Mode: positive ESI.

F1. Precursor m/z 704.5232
81.0701 : 15 "C6H9+" / 83.0857 : 10 "C6H11+" / 85.1014 : 5 "C6H13+" / 95.0856 : 19 "C7H11+" / 97.1012 : 6 "C7H13+" /
109.1012 : 10 "C8H13+" / 121.1012 : 6 "C9H13+" / 123.1169 : 5 "C9H15+" / 135.1168 : 5 "C10H15+" / 294.2786 : 4 "C19H36NO+" /
563.5037 : 100 "C36H67O4+"
PE 33:1, C38H74NO8P, [M+H]+; phosphatidylethanolamine by its class-specific fragments. Sum composition; the individual chains are not resolved. RT = 19.7 min

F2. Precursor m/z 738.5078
79.0545 : 11 "C6H7+" / 81.0701 : 23 "C6H9+" / 91.0543 : 7 "C7H7+" / 93.0699 : 16 "C7H9+" / 95.0855 : 20 "C7H11+" /
105.0700 : 5 "C8H9+" / 107.0856 : 9 "C8H11+" / 109.1012 : 9 "C8H13+" / 119.0855 : 5 "C9H11+" / 121.1012 : 11 "C9H13+" /
123.1168 : 4 "C9H15+" / 133.1011 : 6 "C10H13+" / 135.1168 : 6 "C10H15+" / 597.4880 : 100 "C39H65O4+"
phosphatidylethanolamine; PE 36:5; C41H72NO8P; [M+H]+. Sum composition; the individual chains are not resolved. RT = 19.6 min

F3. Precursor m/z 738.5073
79.0545 : 11 "C6H7+" / 81.0701 : 26 "C6H9+" / 91.0543 : 7 "C7H7+" / 93.0700 : 16 "C7H9+" / 95.0856 : 22 "C7H11+" /
105.0700 : 5 "C8H9+" / 107.0856 : 10 "C8H11+" / 109.1012 : 10 "C8H13+" / 119.0853 : 5 "C9H11+" / 121.1012 : 11 "C9H13+" /
123.1168 : 5 "C9H15+" / 133.1012 : 5 "C10H13+" / 135.1168 : 8 "C10H15+" / 597.4879 : 100 "C39H65O4+"
Level 3: PE 36:5 | C41H72NO8P | [M+H]+. RT = 19.7 min

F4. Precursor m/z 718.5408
81.0701 : 22 "C6H9+" / 83.0858 : 13 "C6H11+" / 85.1012 : 10 "C6H13+" / 93.0700 : 5 "C7H9+" / 95.0856 : 25 "C7H11+" /
97.1013 : 11 "C7H13+" / 107.0855 : 4 "C8H11+" / 109.1011 : 15 "C8H13+" / 121.1014 : 8 "C9H13+" / 123.1168 : 6 "C9H15+" /
135.1169 : 8 "C10H15+" / 137.1326 : 5 "C10H17+" / 195.0027 : 13 / 563.5036 : 100 "C36H67O4+" / 577.5194 : 52 "C37H69O4+"
phosphatidylethanolamine; PE 34:1; C39H76NO8P; [M+H]+. RT = 19.7 min

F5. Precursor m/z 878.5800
81.0701 : 16 "C6H9+" / 83.0857 : 6 "C6H11+" / 93.0698 : 5 "C7H9+" / 95.0856 : 19 "C7H11+" / 97.1012 : 4 "C7H13+" /
109.1012 : 12 "C8H13+" / 123.1172 : 6 "C9H15+" / 188.0918 : 5 "C8H14NO4+" / 220.0370 : 8 "C7H11NO5P+" / 575.5038 : 100 "C37H67O4+"
The ion is C45H85NO13P+. RT = 19.7 min

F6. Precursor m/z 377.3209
81.0701 : 25 "C6H9+" / 83.0856 : 47 "C6H11+" / 93.0701 : 4 "C7H9+" / 95.0854 : 6 "C7H11+" / 107.0859 : 8 "C8H11+" /
109.1014 : 9 "C8H13+" / 121.1015 : 5 "C9H13+" / 123.1167 : 7 "C9H15+" / 125.1327 : 17 "C9H17+" / 145.1010 : 5 "C11H13+" /
155.0856 : 7 "C12H11+" / 156.1382 : 16 / 157.1014 : 34 "C12H13+" / 159.1167 : 16 "C12H15+" / 171.1158 : 7 /
183.1165 : 18 "C14H15+" / 185.1327 : 10 "C14H17+" / 197.1327 : 8 "C15H17+" / 199.1476 : 5 "C15H19+" / 209.1327 : 5 "C16H17+" /
211.1481 : 8 "C16H19+" / 225.1646 : 8 "C17H21+" / 251.1786 : 28 "C19H23+" / 252.1868 : 25 "C19H24+•" / 253.1950 : 19 "C19H25+" /
293.2260 : 20 "C22H29+ (loss of C6H12)" / 307.2409 : 5 "C23H31+ (loss of C5H10)" / 377.3210 : 100 "C28H41+ precursor"
The ion is C28H41+. Class: Steroids and steroid derivatives. RT = 19.5 min.
Possible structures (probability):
  CC(C)C(C)C=CC(C)C1CCC2C3=CC=C4C=CCCC4(C)C3=CCC21C as [M+H]+ (0.10)
  1alpha-hydroxyvitamin D2, C=C1C(=CC=C2CCCC3(C)C2CCC3C(C)C=CC(C)C(C)C)CC(O)CC1O as [M+H-2H2O]+ (0.03)
  not listed (0.87)

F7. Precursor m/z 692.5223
81.0701 : 12 "C6H9+" / 83.0857 : 9 "C6H11+" / 85.1013 : 10 "C6H13+" / 95.0855 : 20 "C7H11+" / 97.1015 : 6 "C7H13+" /
109.1013 : 12 "C8H13+" / 123.1170 : 5 "C9H15+" / 239.2376 : 5 "C16H31O+" / 282.2791 : 5 "C18H36NO+" / 551.5035 : 100 "C35H67O4+" /
692.5179 : 6 "C37H75NO8P+ precursor"
PE 32:0, C37H74NO8P, [M+H]+; phosphatidylethanolamine by its class-specific fragments. RT = 19.7 min

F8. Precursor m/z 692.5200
81.0701 : 11 "C6H9+" / 83.0858 : 8 "C6H11+" / 85.1014 : 12 "C6H13+" / 95.0856 : 17 "C7H11+" / 97.1013 : 6 "C7H13+" /
109.1011 : 10 "C8H13+" / 123.1169 : 7 "C9H15+" / 239.2376 : 10 "C16H31O+" / 282.2797 : 6 "C18H36NO+" / 551.5034 : 100 "C35H67O4+"
[M+H]+ of PE 32:0, C37H74NO8P (rule-based lipid annotation). Sum composition; the individual chains are not resolved. RT = 19.5 min

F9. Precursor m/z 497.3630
81.0700 : 7 "C6H9+" / 83.0857 : 9 "C6H11+" / 95.0858 : 13 "C7H11+" / 107.0855 : 10 "C8H11+" / 109.1013 : 10 "C8H13+" /
121.1012 : 6 "C9H13+" / 123.1169 : 13 "C9H15+" / 159.0808 : 10 "C11H11O+" / 161.0963 : 7 "C11H13O+" / 173.0962 : 25 "C12H13O+" /
175.1121 : 7 "C12H15O+" / 185.0965 : 11 "C13H13O+" / 187.1119 : 10 "C13H15O+" / 199.1120 : 18 "C14H15O+" / 211.1115 : 8 "C15H15O+" /
213.1273 : 14 "C15H17O+" / 225.1275 : 6 "C16H17O+" / 227.1432 : 7 "C16H19O+" / 277.1945 : 8 "C21H25+" / 283.2049 : 10 "C20H27O+" /
295.2055 : 17 "C21H27O+" / 313.2160 : 100 "C21H29O2+" / 323.2374 : 7 "C23H31O+" / 341.2485 : 7 "C23H33O2+" / 367.2637 : 7 "C25H35O2+" /
401.3196 : 7 "C30H41+ (loss of C2H8O4)" / 419.3314 : 25 "C30H43O+ (loss of C2H6O3)" / 437.3420 : 35 "C30H45O2+ (loss of C2H4O2)"
The ion is C32H49O4+. RT = 19.6 min

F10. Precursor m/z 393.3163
81.0702 : 6 "C6H9+" / 83.0857 : 25 "C6H11+" / 95.0856 : 8 "C7H11+" / 107.0856 : 6 "C8H11+" / 109.1012 : 6 "C8H13+" /
125.1325 : 5 "C9H17+" / 157.1011 : 18 "C12H13+" / 159.1172 : 5 "C12H15+" / 175.1117 : 12 "C12H15O+" / 195.1180 : 12 /
197.1324 : 6 "C15H17+" / 207.1168 : 7 "C16H15+" / 209.1325 : 15 "C16H17+" / 211.1482 : 6 "C16H19+" / 221.1330 : 8 "C17H17+" /
223.1480 : 18 "C17H19+" / 234.1408 : 5 / 235.1481 : 15 "C18H19+" / 239.1431 : 5 "C17H19O+" / 249.1637 : 51 "C19H21+" /
250.1713 : 19 "C19H22+•" / 251.1794 : 30 "C19H23+" / 253.1254 : 10 / 267.1744 : 16 "C19H23O+" / 291.2105 : 6 "C22H27+" /
305.2263 : 11 "C23H29+ (loss of C5H12O)" / 375.3048 : 100 "C28H39+ (loss of H2O)" / 393.3148 : 31 "C28H41O+ precursor"
The ion is C28H41O+. RT = 19.6 min

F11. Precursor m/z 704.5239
81.0701 : 15 "C6H9+" / 83.0858 : 10 "C6H11+" / 85.1013 : 6 "C6H13+" / 95.0856 : 20 "C7H11+" / 97.1013 : 7 "C7H13+" /
109.1013 : 10 "C8H13+" / 121.1012 : 6 "C9H13+" / 135.1168 : 6 "C10H15+" / 294.2785 : 4 "C19H36NO+" / 563.5036 : 100 "C36H67O4+"
Level 3: PE 33:1 | C38H74NO8P | [M+H]+. Only the total of carbons and double bonds is known. RT = 19.6 min

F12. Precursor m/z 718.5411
81.0701 : 22 "C6H9+" / 83.0857 : 15 "C6H11+" / 85.1014 : 10 "C6H13+" / 93.0698 : 5 "C7H9+" / 95.0855 : 29 "C7H11+" /
97.1012 : 10 "C7H13+" / 107.0854 : 5 "C8H11+" / 109.1013 : 17 "C8H13+" / 121.1011 : 8 "C9H13+" / 123.1169 : 6 "C9H15+" /
135.1172 : 7 "C10H15+" / 195.0030 : 10 / 239.2371 : 4 "C16H31O+" / 563.5038 : 100 "C36H67O4+" / 577.5192 : 61 "C37H69O4+"
Fragments are those of a phosphatidylethanolamine. Mass fits PE 34:1, C39H76NO8P, as [M+H]+. RT = 19.6 min

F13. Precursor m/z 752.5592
81.0701 : 52 "C6H9+" / 82.0653 : 9 "C5H8N+" / 83.0858 : 24 "C6H11+" / 93.0700 : 11 "C7H9+" / 95.0855 : 50 "C7H11+" /
97.1012 : 27 "C7H13+" / 105.0700 : 12 "C8H9+" / 107.0854 : 9 "C8H11+" / 109.1012 : 38 "C8H13+" / 119.0857 : 10 "C9H11+" /
121.1013 : 11 "C9H13+" / 123.1170 : 10 "C9H15+" / 131.0855 : 25 "C10H11+" / 135.1169 : 10 "C10H15+" / 145.1011 : 28 "C11H13+" /
164.0082 : 13 / 184.0730 : 100 "C5H15NO4P+" / 257.2268 : 23 "C19H29+" / 274.2526 : 39 "C19H32N+" / 275.2367 : 35 "C19H31O+" /
280.2632 : 35 "C18H34NO+" / 292.2641 : 9 "C19H34NO+" / 313.2741 : 12 "C19H37O3+" / 479.3738 : 12 / 554.4910 : 35 /
563.5046 : 90 "C36H67O4+" / 572.5052 : 10 "C37H66NO3+" / 717.5931 : 12
Best ion formula, uncertain: C43H79NO7P+. Class: Glycerophospholipids. RT = 19.8 min

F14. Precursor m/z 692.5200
81.0701 : 13 "C6H9+" / 83.0857 : 9 "C6H11+" / 85.1012 : 12 "C6H13+" / 95.0855 : 20 "C7H11+" / 97.1012 : 8 "C7H13+" /
109.1013 : 11 "C8H13+" / 123.1167 : 5 "C9H15+" / 239.2371 : 6 "C16H31O+" / 282.2786 : 5 "C18H36NO+" / 551.5034 : 100 "C35H67O4+"
[M+H]+ of PE 32:0, C37H74NO8P (rule-based lipid annotation). RT = 19.6 min

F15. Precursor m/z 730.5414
81.0701 : 23 "C6H9+" / 83.0858 : 6 "C6H11+" / 93.0703 : 6 "C7H9+" / 95.0857 : 22 "C7H11+" / 97.1013 : 14 "C7H13+" /
109.1013 : 12 "C8H13+" / 121.1012 : 14 "C9H13+" / 123.1167 : 5 "C9H15+" / 135.1169 : 10 "C10H15+" / 280.2637 : 5 "C18H34NO+" /
575.5038 : 4 "C37H67O4+" / 589.5195 : 100 "C38H69O4+"
Lipid: PE 35:2 (C40H76NO8P, [M+H]+). RT = 19.6 min

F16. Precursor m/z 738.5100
79.0544 : 10 "C6H7+" / 81.0701 : 20 "C6H9+" / 91.0543 : 6 "C7H7+" / 93.0700 : 12 "C7H9+" / 95.0856 : 18 "C7H11+" /
105.0699 : 5 "C8H9+" / 107.0856 : 8 "C8H11+" / 109.1012 : 10 "C8H13+" / 121.1011 : 12 "C9H13+" / 133.1008 : 6 "C10H13+" /
147.1169 : 5 "C11H15+" / 597.4879 : 100 "C39H65O4+"
[M+H]+ of PE 36:5, C41H72NO8P (rule-based lipid annotation). RT = 19.8 min

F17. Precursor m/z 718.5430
79.0544 : 5 "C6H7+" / 81.0701 : 24 "C6H9+" / 83.0857 : 18 "C6H11+" / 85.1012 : 11 "C6H13+" / 93.0699 : 8 "C7H9+" /
95.0856 : 32 "C7H11+" / 97.1012 : 13 "C7H13+" / 107.0857 : 6 "C8H11+" / 109.1012 : 18 "C8H13+" / 111.1168 : 5 "C8H15+" /
121.1011 : 10 "C9H13+" / 123.1166 : 7 "C9H15+" / 135.1168 : 10 "C10H15+" / 195.0029 : 13 / 563.5037 : 100 "C36H67O4+" /
577.5186 : 60 "C37H69O4+"
phosphatidylethanolamine; PE 34:1; C39H76NO8P; [M+H]+. Sum composition; the individual chains are not resolved. RT = 19.7 min

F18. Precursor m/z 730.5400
81.0701 : 16 "C6H9+" / 83.0857 : 12 "C6H11+" / 95.0855 : 18 "C7H11+" / 97.1013 : 9 "C7H13+" / 109.1013 : 10 "C8H13+" /
121.1013 : 9 "C9H13+" / 149.1330 : 4 "C11H17+" / 575.4986 : 8 / 589.5197 : 100 "C38H69O4+"
[M+H]+ of PE 35:2, C40H76NO8P (rule-based lipid annotation). RT = 19.5 min

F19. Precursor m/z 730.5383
81.0701 : 16 "C6H9+" / 83.0857 : 12 "C6H11+" / 93.0699 : 5 "C7H9+" / 95.0855 : 23 "C7H11+" / 97.1014 : 9 "C7H13+" /
107.0855 : 9 "C8H11+" / 109.1012 : 11 "C8H13+" / 121.1010 : 11 "C9H13+" / 123.1168 : 4 "C9H15+" / 135.1168 : 5 "C10H15+" /
571.4733 : 15 "C37H63O4+" / 575.5038 : 8 "C37H67O4+" / 589.5192 : 100 "C38H69O4+"
Level 3: PE 35:2 | C40H76NO8P | [M+H]+. Sum composition; the individual chains are not resolved. RT = 19.6 min

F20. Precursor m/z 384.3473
86.0965 : 16 "C5H12N+" / 104.1068 : 6 "C5H14NO+" / 128.1070 : 46 "C7H14NO+" / 146.1176 : 100 "C7H16NO2+" / 338.3409 : 8 "C22H44NO+ (loss of CH2O2)"
Ion C23H46NO3+, likely [M+H]+ of C23H45NO3; structure open. RT = 19.8 min

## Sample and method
Organism or sample type: Fusarium culmorum
MS platform: Q-Exactive
Preparation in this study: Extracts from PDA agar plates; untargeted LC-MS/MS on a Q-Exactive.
Medium: PDA agar
Treatment: monoculture
Title: Fusarium - Serratia Interaction
Tags: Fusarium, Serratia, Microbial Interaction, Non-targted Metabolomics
